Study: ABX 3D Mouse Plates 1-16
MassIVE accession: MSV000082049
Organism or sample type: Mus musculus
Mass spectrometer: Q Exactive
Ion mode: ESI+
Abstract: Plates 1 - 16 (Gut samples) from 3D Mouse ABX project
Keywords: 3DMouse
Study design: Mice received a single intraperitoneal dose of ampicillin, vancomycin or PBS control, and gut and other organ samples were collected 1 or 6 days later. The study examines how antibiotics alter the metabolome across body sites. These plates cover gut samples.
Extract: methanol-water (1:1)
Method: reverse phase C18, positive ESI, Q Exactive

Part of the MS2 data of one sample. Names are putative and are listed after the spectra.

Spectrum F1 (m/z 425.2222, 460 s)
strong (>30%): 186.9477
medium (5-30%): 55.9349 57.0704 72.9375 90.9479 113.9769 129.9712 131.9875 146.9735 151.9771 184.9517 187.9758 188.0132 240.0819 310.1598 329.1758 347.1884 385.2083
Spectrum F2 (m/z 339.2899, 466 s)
strong (>30%): 55.0548 [C4H7+] 57.0340 [C3H5O+] 67.0547 [C5H7+] 69.0703 [C5H9+] 81.0701 [C6H9+] 83.0858 [C6H11+] 95.0856 [C7H11+] 97.1013 [C7H13+] 121.1013 [C9H13+] 339.2900 [C21H39O3+ (precursor)]
medium (5-30%): 57.0704 [C4H9+] 71.0859 [C5H11+] 79.0545 [C6H7+] 93.0700 [C7H9+] 107.0857 [C8H11+] 109.1013 [C8H13+] 135.1170 [C10H15+] 149.1328 [C11H17+]
Spectrum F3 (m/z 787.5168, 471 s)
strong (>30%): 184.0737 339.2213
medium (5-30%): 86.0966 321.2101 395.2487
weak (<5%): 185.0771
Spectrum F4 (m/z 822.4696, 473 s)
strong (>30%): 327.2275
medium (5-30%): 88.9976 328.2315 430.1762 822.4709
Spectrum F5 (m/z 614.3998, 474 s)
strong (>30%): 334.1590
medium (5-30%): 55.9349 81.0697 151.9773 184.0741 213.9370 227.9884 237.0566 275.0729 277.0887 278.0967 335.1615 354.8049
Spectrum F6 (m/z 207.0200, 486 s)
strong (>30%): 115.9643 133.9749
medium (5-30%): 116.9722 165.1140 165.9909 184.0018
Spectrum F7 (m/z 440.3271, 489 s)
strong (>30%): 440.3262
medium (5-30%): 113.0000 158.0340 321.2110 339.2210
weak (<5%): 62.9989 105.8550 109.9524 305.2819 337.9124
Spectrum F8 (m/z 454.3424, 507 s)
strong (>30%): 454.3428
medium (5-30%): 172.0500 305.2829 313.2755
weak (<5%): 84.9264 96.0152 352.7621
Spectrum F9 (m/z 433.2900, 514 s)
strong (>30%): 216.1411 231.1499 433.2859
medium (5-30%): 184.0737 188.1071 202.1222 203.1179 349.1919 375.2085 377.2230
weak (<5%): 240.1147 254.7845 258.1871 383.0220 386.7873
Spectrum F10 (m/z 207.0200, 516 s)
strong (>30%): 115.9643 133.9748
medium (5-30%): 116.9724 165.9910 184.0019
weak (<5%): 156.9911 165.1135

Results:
F1 (425.2222): No annotation.
F2 (339.2899): The ion is C21H39O3+. Class: Glycerolipids.
F3 (787.5168): Not annotated.
F4 (822.4696): Unassigned.
F5 (614.3998): No confident match or formula.
F6 (207.0200): Unknown.
F7 (440.3271): Unknown.
F8 (454.3424): No annotation.
F9 (433.2900): No confident match or formula.
F10 (207.0200): Unassigned.
